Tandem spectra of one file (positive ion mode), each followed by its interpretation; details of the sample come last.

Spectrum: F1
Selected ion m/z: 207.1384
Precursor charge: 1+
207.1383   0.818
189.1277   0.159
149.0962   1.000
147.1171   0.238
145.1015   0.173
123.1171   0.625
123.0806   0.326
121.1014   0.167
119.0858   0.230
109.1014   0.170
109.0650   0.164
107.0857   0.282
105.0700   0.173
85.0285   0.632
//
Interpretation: Ion formula C13H19O2+; adduct and structure open. Estimated probability 0.99. Observed at 2.3 min.
Peaks:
- 85.0285: C4H5O2+
- 105.0700: C8H9+
- 107.0857: C8H11+
- 109.0650: C7H9O+
- 109.1014: C8H13+
- 119.0858: C9H11+
- 121.1014: C9H13+
- 123.0806: C8H11O+
- 123.1171: C9H15+
- 145.1015: C11H13+
- 147.1171: C11H15+
- 149.0962: C10H13O+
- 189.1277: C13H17O+
- 207.1383: precursor

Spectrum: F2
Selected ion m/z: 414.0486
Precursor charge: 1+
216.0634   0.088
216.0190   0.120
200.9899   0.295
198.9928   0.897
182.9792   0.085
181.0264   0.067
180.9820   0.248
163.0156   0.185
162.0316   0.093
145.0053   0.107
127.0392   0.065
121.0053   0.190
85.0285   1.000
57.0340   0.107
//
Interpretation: Tentative: Sucralose (C12H19Cl3O8, [M+NH4]+), OCC1OC(OC2(CCl)OC(CCl)C(O)C2O)C(O)C(O)C1Cl, or a close isomer. Observed at 2.4 min.
Peaks:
- 85.0285: C4H5O2+
- 121.0053: C4H6ClO2+
- 127.0392: C6H7O3+
- 145.0053: C6H6ClO2+
- 162.0316: C6H9ClNO2+
- 163.0156: C6H8ClO3+
- 180.9820: C6H7Cl2O2+
- 198.9928: C6H9Cl2O3+

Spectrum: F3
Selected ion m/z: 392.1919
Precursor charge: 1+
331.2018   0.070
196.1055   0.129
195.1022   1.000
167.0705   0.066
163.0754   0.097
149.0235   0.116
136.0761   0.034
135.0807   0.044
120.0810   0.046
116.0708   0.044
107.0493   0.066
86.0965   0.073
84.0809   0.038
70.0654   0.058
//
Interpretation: Ion C17H30NO9+, likely [M+NH4]+ of C17H26O9; structure open. Estimated probability 0.98. Observed at 2.3 min.
Peaks:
- 107.0493: C7H7O+
- 135.0807: C9H11O+
- 149.0235: C8H5O3+
- 163.0754: C10H11O2+
- 167.0705: C9H11O3+
- 195.1022: C11H15O3+
Ranked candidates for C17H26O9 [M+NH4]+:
- CCC(O)c1cc(OC)c(OC2OC(CO)C(O)C(O)C2O)c(OC)c1 0.26
- other 0.74

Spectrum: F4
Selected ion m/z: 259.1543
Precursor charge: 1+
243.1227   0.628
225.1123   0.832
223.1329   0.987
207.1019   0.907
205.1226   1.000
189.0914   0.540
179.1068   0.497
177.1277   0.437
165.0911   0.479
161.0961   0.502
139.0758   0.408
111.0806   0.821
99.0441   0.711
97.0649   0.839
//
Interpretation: Ion formula C13H23O5+; adduct and structure open. Estimated probability 0.99. Observed at 2.5 min.
Peaks:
- 97.0649: C6H9O+
- 99.0441: C5H7O2+
- 111.0806: C7H11O+
- 139.0758: C8H11O2+
- 161.0961: C11H13O+
- 165.0911: C10H13O2+
- 177.1277: C12H17O+
- 179.1068: C11H15O2+
- 189.0914: C12H13O2+
- 205.1226: C13H17O2+
- 207.1019: C12H15O3+
- 223.1329: C13H19O3+
- 225.1123: C12H17O4+
- 243.1227: C12H19O5+

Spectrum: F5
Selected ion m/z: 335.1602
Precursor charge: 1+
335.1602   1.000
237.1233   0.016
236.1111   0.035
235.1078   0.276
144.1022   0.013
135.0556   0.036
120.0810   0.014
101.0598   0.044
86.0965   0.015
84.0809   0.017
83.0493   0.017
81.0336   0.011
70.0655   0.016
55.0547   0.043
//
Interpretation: Level 4: C17H22N2O5 | [M+H]+. Observed at 2.4 min.
Peaks:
- 55.0547: C4H7+
- 70.0655: C4H8N+
- 81.0336: C5H5O+
- 83.0493: C5H7O+
- 84.0809: C5H10N+
- 86.0965: C5H12N+
- 101.0598: C5H9O2+
- 120.0810: C8H10N+
- 135.0556: C7H7N2O+
- 144.1022: C7H14NO2+
- 235.1078: C12H15N2O3+
- 237.1233: C12H17N2O3+
- 335.1602: precursor

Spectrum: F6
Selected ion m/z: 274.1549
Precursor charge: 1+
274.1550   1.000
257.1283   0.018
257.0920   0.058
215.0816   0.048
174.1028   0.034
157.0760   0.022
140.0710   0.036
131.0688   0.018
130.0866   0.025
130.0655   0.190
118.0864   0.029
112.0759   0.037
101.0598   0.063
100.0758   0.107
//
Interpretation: Ion formula C15H20N3O2+; adduct and structure open. Estimated probability 0.98. Observed at 2.5 min.
Peaks:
- 100.0758: C5H10NO+
- 101.0598: C5H9O2+
- 112.0759: C6H10NO+
- 118.0864: C5H12NO2+
- 130.0655: C9H8N+
- 130.0866: C6H12NO2+
- 140.0710: C7H10NO2+
- 157.0760: C10H9N2+
- 174.1028: C10H12N3+
- 215.0816: C12H11N2O2+
- 257.1283: C15H17N2O2+
- 274.1550: precursor

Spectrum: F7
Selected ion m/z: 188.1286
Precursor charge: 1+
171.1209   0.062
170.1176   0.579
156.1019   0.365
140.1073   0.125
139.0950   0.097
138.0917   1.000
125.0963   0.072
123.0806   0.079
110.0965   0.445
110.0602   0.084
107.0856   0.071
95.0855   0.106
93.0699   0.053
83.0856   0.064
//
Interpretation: Ion C9H18NO3+, likely [M+H]+ of C9H17NO3; structure open. Estimated probability 0.98. Observed at 2.5 min.
Peaks:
- 83.0856: C6H11+
- 93.0699: C7H9+
- 95.0855: C7H11+
- 107.0856: C8H11+
- 110.0602: C6H8NO+
- 110.0965: C7H12N+
- 123.0806: C8H11O+
- 125.0963: C8H13O+
- 138.0917: C8H12NO+
- 140.1073: C8H14NO+
- 156.1019: C8H14NO2+
- 170.1176: C9H16NO2+

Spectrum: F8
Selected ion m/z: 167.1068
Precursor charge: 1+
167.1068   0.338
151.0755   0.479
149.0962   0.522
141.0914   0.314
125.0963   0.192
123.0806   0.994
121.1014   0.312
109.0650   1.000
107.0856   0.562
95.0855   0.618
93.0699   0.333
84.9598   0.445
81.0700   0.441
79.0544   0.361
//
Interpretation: Precursor ion composition C10H15O2+; no structure assigned. Observed at 2.4 min.
Peaks:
- 79.0544: C6H7+
- 81.0700: C6H9+
- 93.0699: C7H9+
- 95.0855: C7H11+
- 107.0856: C8H11+
- 109.0650: C7H9O+
- 121.1014: C9H13+
- 123.0806: C8H11O+
- 125.0963: C8H13O+
- 141.0914: C8H13O2+
- 149.0962: C10H13O+
- 151.0755: C9H11O2+
- 167.1068: precursor

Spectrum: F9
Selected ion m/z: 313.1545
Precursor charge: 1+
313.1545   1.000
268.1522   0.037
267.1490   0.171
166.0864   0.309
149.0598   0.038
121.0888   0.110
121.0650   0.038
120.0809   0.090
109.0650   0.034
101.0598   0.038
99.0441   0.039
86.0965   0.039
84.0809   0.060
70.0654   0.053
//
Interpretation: Ion C18H21N2O3+, likely [M+H]+ of C18H20N2O3; structure open. Likely class: Carboxylic acids and derivatives. Estimated probability 0.93. Observed at 2.5 min.
Peaks:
- 70.0654: C4H8N+
- 84.0809: C5H10N+
- 86.0965: C5H12N+
- 99.0441: C5H7O2+
- 101.0598: C5H9O2+
- 109.0650: C7H9O+
- 120.0809: C8H10N+
- 121.0650: C8H9O+
- 121.0888: C8H11N+•
- 149.0598: C9H9O2+
- 166.0864: C9H12NO2+
- 267.1490: C17H19N2O+
- 313.1545: precursor
Ranked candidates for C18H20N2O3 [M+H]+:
- Phe-Phe, NC(Cc1ccccc1)C(=O)NC(Cc1ccccc1)C(=O)O 0.27
- other 0.73

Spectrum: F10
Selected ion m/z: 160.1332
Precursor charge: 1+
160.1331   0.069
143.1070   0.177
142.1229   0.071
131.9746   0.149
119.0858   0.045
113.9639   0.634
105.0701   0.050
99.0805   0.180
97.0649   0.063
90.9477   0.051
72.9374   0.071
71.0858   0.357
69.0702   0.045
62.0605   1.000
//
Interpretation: Ion formula C8H18NO2+; adduct and structure open. Estimated probability 1.00. Observed at 2.4 min.
Peaks:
- 62.0605: C2H8NO+
- 69.0702: C5H9+
- 71.0858: C5H11+
- 97.0649: C6H9O+
- 99.0805: C6H11O+
- 142.1229: C8H16NO+
- 143.1070: C8H15O2+
- 160.1331: precursor

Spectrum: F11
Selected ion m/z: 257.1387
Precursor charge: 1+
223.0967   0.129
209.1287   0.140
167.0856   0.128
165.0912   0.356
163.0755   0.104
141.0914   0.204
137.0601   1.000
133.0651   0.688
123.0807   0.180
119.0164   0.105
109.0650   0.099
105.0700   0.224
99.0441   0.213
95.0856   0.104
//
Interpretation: Ion formula C13H21O5+; adduct and structure open. Estimated probability 0.99. Observed at 2.3 min.
Peaks:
- 95.0856: C7H11+
- 99.0441: C5H7O2+
- 105.0700: C8H9+
- 109.0650: C7H9O+
- 123.0807: C8H11O+
- 133.0651: C9H9O+
- 137.0601: C8H9O2+
- 141.0914: C8H13O2+
- 163.0755: C10H11O2+
- 165.0912: C10H13O2+
- 167.0856: C13H11+
- 223.0967: C12H15O4+

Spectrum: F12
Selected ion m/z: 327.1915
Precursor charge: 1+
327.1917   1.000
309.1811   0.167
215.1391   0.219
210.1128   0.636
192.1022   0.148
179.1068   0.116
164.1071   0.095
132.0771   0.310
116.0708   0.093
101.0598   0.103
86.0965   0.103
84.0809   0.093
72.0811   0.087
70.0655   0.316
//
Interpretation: Ion C16H27N2O5+, likely [M+H]+ of C16H26N2O5; structure open. Estimated probability 0.94. Observed at 2.3 min.
Peaks:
- 70.0655: C4H8N+
- 72.0811: C4H10N+
- 84.0809: C5H10N+
- 86.0965: C5H12N+
- 101.0598: C5H9O2+
- 116.0708: C5H10NO2+
- 164.1071: C10H14NO+
- 179.1068: C11H15O2+
- 192.1022: C11H14NO2+
- 210.1128: C11H16NO3+
- 215.1391: C10H19N2O3+
- 309.1811: C16H25N2O4+
- 327.1917: precursor

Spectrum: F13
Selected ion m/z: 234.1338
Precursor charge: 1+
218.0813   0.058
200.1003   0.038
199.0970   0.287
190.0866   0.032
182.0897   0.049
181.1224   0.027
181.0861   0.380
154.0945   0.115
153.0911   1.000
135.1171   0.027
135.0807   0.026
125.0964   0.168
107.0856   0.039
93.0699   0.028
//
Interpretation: Ion C10H20NO5+, likely [M+NH4]+ of C10H16O5; structure open. Estimated probability 0.98. Observed at 2.6 min.
Peaks:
- 125.0964: C8H13O+
- 153.0911: C9H13O2+
- 181.0861: C10H13O3+
- 199.0970: C10H15O4+

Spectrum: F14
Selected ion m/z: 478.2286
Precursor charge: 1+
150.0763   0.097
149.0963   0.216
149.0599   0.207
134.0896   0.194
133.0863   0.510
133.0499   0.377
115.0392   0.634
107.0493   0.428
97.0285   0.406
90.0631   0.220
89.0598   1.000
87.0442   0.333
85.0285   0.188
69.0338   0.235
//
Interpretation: Ion formula C21H36NO11+; adduct and structure open. Estimated probability 0.99. Observed at 2.5 min.
Peaks:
- 69.0338: C4H5O+
- 85.0285: C4H5O2+
- 87.0442: C4H7O2+
- 89.0598: C4H9O2+
- 97.0285: C5H5O2+
- 107.0493: C7H7O+
- 115.0392: C5H7O3+
- 133.0499: C5H9O4+
- 133.0863: C6H13O3+
- 149.0599: C9H9O2+
- 149.0963: C10H13O+
- 150.0763: C5H12NO4+

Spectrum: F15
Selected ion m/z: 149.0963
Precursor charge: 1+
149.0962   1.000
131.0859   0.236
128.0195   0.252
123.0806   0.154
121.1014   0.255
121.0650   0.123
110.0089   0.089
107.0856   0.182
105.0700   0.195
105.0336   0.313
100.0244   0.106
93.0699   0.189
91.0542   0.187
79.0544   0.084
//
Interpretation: Ion formula C10H13O+; adduct and structure open. Estimated probability 0.92. Observed at 2.4 min.
Peaks:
- 79.0544: C6H7+
- 91.0542: C7H7+
- 93.0699: C7H9+
- 105.0336: C7H5O+
- 105.0700: C8H9+
- 107.0856: C8H11+
- 121.0650: C8H9O+
- 121.1014: C9H13+
- 123.0806: C8H11O+
- 131.0859: C10H11+
- 149.0962: precursor

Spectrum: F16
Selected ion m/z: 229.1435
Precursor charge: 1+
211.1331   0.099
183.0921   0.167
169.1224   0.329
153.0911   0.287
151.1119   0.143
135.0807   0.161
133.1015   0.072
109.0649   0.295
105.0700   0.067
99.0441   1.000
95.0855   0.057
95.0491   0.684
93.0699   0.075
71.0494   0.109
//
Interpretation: Ion C12H21O4+, likely [M+H]+ of C12H20O4; structure open. Estimated probability 0.95. Observed at 2.3 min.
Peaks:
- 71.0494: C4H7O+
- 93.0699: C7H9+
- 95.0491: C6H7O+
- 95.0855: C7H11+
- 99.0441: C5H7O2+
- 105.0700: C8H9+
- 109.0649: C7H9O+
- 133.1015: C10H13+
- 135.0807: C9H11O+
- 151.1119: C10H15O+
- 153.0911: C9H13O2+
- 169.1224: C10H17O2+
- 211.1331: C12H19O3+

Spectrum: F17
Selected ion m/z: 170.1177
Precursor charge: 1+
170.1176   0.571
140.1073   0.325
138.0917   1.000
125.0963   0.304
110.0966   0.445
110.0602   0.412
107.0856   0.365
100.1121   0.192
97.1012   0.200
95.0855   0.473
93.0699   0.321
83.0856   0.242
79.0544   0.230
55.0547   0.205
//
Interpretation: Ion formula C9H16NO2+; adduct and structure open. Estimated probability 1.00. Observed at 2.5 min.
Peaks:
- 55.0547: C4H7+
- 79.0544: C6H7+
- 83.0856: C6H11+
- 93.0699: C7H9+
- 95.0855: C7H11+
- 97.1012: C7H13+
- 100.1121: C6H14N+
- 107.0856: C8H11+
- 110.0602: C6H8NO+
- 110.0966: C7H12N+
- 125.0963: C8H13O+
- 138.0917: C8H12NO+
- 140.1073: C8H14NO+
- 170.1176: precursor

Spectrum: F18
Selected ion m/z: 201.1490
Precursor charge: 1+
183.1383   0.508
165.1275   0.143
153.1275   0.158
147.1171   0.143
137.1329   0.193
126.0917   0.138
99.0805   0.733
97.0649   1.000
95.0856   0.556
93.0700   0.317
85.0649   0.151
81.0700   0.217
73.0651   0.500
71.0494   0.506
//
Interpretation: Ion formula C11H21O3+; adduct and structure open. Estimated probability 1.00. Observed at 2.3 min.
Peaks:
- 71.0494: C4H7O+
- 73.0651: C4H9O+
- 81.0700: C6H9+
- 85.0649: C5H9O+
- 93.0700: C7H9+
- 95.0856: C7H11+
- 97.0649: C6H9O+
- 99.0805: C6H11O+
- 137.1329: C10H17+
- 147.1171: C11H15+
- 153.1275: C10H17O+
- 165.1275: C11H17O+
- 183.1383: C11H19O2+

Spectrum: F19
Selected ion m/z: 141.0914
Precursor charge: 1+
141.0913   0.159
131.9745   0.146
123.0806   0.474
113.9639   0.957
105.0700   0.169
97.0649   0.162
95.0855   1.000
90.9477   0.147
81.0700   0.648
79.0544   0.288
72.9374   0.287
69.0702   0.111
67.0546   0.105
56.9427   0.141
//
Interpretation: Ion formula C8H13O2+; adduct and structure open. Estimated probability 1.00. Observed at 2.4 min.
Peaks:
- 67.0546: C5H7+
- 69.0702: C5H9+
- 79.0544: C6H7+
- 81.0700: C6H9+
- 95.0855: C7H11+
- 97.0649: C6H9O+
- 105.0700: C8H9+
- 123.0806: C8H11O+
- 141.0913: precursor

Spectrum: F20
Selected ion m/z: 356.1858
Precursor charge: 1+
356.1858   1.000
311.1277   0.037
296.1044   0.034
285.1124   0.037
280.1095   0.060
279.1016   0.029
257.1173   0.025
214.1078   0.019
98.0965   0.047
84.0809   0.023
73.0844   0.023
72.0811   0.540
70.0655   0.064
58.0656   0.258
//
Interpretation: Ion formula C21H26NO4+; adduct and structure open. Estimated probability 0.99. Observed at 2.5 min.
Peaks:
- 58.0656: C3H8N+
- 70.0655: C4H8N+
- 72.0811: C4H10N+
- 84.0809: C5H10N+
- 98.0965: C6H12N+
- 257.1173: C16H17O3+
- 279.1016: C18H15O3+
- 280.1095: C18H16O3+•
- 285.1124: C17H17O4+
- 311.1277: C19H19O4+
- 356.1858: precursor

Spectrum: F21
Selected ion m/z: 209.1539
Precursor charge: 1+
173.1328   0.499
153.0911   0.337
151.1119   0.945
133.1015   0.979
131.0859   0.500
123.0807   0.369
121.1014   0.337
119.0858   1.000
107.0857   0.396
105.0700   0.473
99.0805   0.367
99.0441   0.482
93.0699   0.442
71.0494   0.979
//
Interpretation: Ion formula C13H21O2+; adduct and structure open. Estimated probability 1.00. Observed at 2.5 min.
Peaks:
- 71.0494: C4H7O+
- 93.0699: C7H9+
- 99.0441: C5H7O2+
- 99.0805: C6H11O+
- 105.0700: C8H9+
- 107.0857: C8H11+
- 119.0858: C9H11+
- 121.1014: C9H13+
- 123.0807: C8H11O+
- 131.0859: C10H11+
- 133.1015: C10H13+
- 151.1119: C10H15O+
- 153.0911: C9H13O2+
- 173.1328: C13H17+

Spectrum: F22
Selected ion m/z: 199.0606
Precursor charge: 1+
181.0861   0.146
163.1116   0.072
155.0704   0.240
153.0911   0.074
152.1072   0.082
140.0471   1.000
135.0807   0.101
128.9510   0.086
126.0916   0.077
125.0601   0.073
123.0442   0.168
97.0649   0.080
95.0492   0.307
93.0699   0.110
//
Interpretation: Ion C9H11O5+, likely [M+H]+ of C9H10O5; structure open. Estimated probability 0.90. Observed at 2.3 min.
Peaks:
- 93.0699: C7H9+
- 95.0492: C6H7O+
- 97.0649: C6H9O+
- 123.0442: C7H7O2+
- 125.0601: C7H9O2+
- 140.0471: C7H8O3+•
- 155.0704: C8H11O3+
Ranked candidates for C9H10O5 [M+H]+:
- Syringic acid, COc1cc(C(=O)O)cc(OC)c1O 0.30
- 3-Hydroxy-4,5-dimethoxybenzoic acid, COc1cc(C(=O)O)cc(O)c1OC 0.24
- other 0.46

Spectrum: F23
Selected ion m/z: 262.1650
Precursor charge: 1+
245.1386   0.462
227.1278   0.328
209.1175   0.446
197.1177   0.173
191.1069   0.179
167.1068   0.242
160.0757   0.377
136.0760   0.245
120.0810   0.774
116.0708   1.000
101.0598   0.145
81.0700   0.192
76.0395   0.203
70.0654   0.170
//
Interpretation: Ion formula C12H24NO5+; adduct and structure open. Estimated probability 1.00. Observed at 2.3 min.
Peaks:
- 81.0700: C6H9+
- 101.0598: C5H9O2+
- 160.0757: C10H10NO+
- 167.1068: C10H15O2+
- 191.1069: C12H15O2+
- 197.1177: C11H17O3+
- 209.1175: C12H17O3+
- 227.1278: C12H19O4+
- 245.1386: C12H21O5+

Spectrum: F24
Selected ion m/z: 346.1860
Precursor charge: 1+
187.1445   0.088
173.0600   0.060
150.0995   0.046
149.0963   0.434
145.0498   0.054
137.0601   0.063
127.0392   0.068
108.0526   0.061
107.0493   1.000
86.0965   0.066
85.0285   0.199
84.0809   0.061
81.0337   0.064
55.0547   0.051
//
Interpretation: Ion formula C16H28NO7+; adduct and structure open. Likely class: Fatty Acyls. Estimated probability 1.00. Observed at 2.5 min.
Peaks:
- 55.0547: C4H7+
- 81.0337: C5H5O+
- 85.0285: C4H5O2+
- 107.0493: C7H7O+
- 127.0392: C6H7O3+
- 137.0601: C8H9O2+
- 145.0498: C6H9O4+
- 149.0963: C10H13O+
- 173.0600: C11H9O2+

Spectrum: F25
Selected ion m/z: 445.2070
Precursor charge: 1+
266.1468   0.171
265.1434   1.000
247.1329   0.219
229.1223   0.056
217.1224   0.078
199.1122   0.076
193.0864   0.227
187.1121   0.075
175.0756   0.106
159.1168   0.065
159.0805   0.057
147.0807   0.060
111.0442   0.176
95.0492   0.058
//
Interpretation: [M+H]+ of C21H32O10; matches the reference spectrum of CC(C=CC1(O)C2(C)COC1(C)CC(OC1OC(CO)C(O)C(O)C1O)C2)=CC(=O)O. Isomers are not excluded. Observed at 2.5 min.
Peaks:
- 95.0492: C6H7O+
- 111.0442: C6H7O2+
- 147.0807: C10H11O+
- 159.0805: C11H11O+
- 159.1168: C12H15+
- 175.0756: C11H11O2+
- 187.1121: C13H15O+
- 193.0864: C11H13O3+
- 199.1122: C14H15O+
- 217.1224: C14H17O2+
- 229.1223: C15H17O2+
- 247.1329: C15H19O3+
- 265.1434: C15H21O4+

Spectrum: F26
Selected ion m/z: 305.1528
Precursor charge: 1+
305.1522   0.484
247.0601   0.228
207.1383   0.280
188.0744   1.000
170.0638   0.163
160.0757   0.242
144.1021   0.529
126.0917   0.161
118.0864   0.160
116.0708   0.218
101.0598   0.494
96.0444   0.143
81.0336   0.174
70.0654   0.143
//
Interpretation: Ion C13H25N2O4S+, likely [M+H]+ of C13H24N2O4S; structure open. Estimated probability 0.77. Observed at 2.4 min.
Peaks:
- 70.0654: C4H8N+
- 81.0336: C5H5O+
- 96.0444: C5H6NO+
- 101.0598: C5H9O2+
- 116.0708: C5H10NO2+
- 118.0864: C5H12NO2+
- 126.0917: C7H12NO+
- 144.1021: C7H14NO2+
- 160.0757: C10H10NO+
- 170.0638: C8H12NOS+
- 188.0744: C8H14NO2S+
- 207.1383: C13H19O2+
- 305.1522: precursor

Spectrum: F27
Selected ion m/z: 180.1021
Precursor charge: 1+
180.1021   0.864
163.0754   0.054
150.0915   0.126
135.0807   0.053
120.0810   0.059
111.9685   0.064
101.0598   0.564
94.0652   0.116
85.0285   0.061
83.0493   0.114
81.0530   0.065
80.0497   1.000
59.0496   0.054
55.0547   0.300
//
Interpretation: Ion formula C10H14NO2+; adduct and structure open. Estimated probability 0.99. Observed at 2.3 min.
Peaks:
- 55.0547: C4H7+
- 59.0496: C3H7O+
- 80.0497: C5H6N+
- 83.0493: C5H7O+
- 85.0285: C4H5O2+
- 94.0652: C6H8N+
- 101.0598: C5H9O2+
- 120.0810: C8H10N+
- 135.0807: C9H11O+
- 150.0915: C9H12NO+
- 163.0754: C10H11O2+
- 180.1021: precursor

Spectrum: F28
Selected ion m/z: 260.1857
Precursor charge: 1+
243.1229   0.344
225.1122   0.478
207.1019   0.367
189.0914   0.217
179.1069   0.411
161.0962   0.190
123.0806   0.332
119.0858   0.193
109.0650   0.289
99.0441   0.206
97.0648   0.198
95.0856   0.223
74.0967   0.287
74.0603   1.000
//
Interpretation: Ion formula C13H26NO4+; adduct and structure open. Estimated probability 0.95. Observed at 2.4 min.
Peaks:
- 95.0856: C7H11+
- 97.0648: C6H9O+
- 99.0441: C5H7O2+
- 109.0650: C7H9O+
- 119.0858: C9H11+
- 123.0806: C8H11O+
- 161.0962: C11H13O+
- 179.1069: C11H15O2+

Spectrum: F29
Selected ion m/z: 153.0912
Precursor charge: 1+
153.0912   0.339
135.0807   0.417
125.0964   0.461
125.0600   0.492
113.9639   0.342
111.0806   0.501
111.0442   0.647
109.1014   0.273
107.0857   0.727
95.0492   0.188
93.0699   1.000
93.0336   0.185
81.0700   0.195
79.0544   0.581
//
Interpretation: Ion formula C9H13O2+; adduct and structure open. Estimated probability 1.00. Observed at 2.4 min.
Peaks:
- 79.0544: C6H7+
- 81.0700: C6H9+
- 93.0336: C6H5O+
- 93.0699: C7H9+
- 95.0492: C6H7O+
- 107.0857: C8H11+
- 109.1014: C8H13+
- 111.0442: C6H7O2+
- 111.0806: C7H11O+
- 125.0600: C7H9O2+
- 125.0964: C8H13O+
- 135.0807: C9H11O+
- 153.0912: precursor

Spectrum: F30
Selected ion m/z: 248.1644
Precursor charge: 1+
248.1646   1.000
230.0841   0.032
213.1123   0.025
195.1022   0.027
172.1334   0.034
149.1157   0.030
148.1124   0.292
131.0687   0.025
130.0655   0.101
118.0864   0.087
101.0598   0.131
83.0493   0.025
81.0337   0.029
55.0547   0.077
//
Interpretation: Ion formula C15H22NO2+; adduct and structure open. Estimated probability 0.94. Observed at 2.4 min.
Peaks:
- 55.0547: C4H7+
- 81.0337: C5H5O+
- 83.0493: C5H7O+
- 101.0598: C5H9O2+
- 118.0864: C5H12NO2+
- 130.0655: C9H8N+
- 148.1124: C10H14N+
- 172.1334: C9H18NO2+
- 248.1646: precursor

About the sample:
Source: Homo sapiens
MS platform: Q Exactive
Study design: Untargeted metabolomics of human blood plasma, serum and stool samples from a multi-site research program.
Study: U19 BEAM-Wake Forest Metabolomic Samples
Tags: Serum, Plasma, Fecal
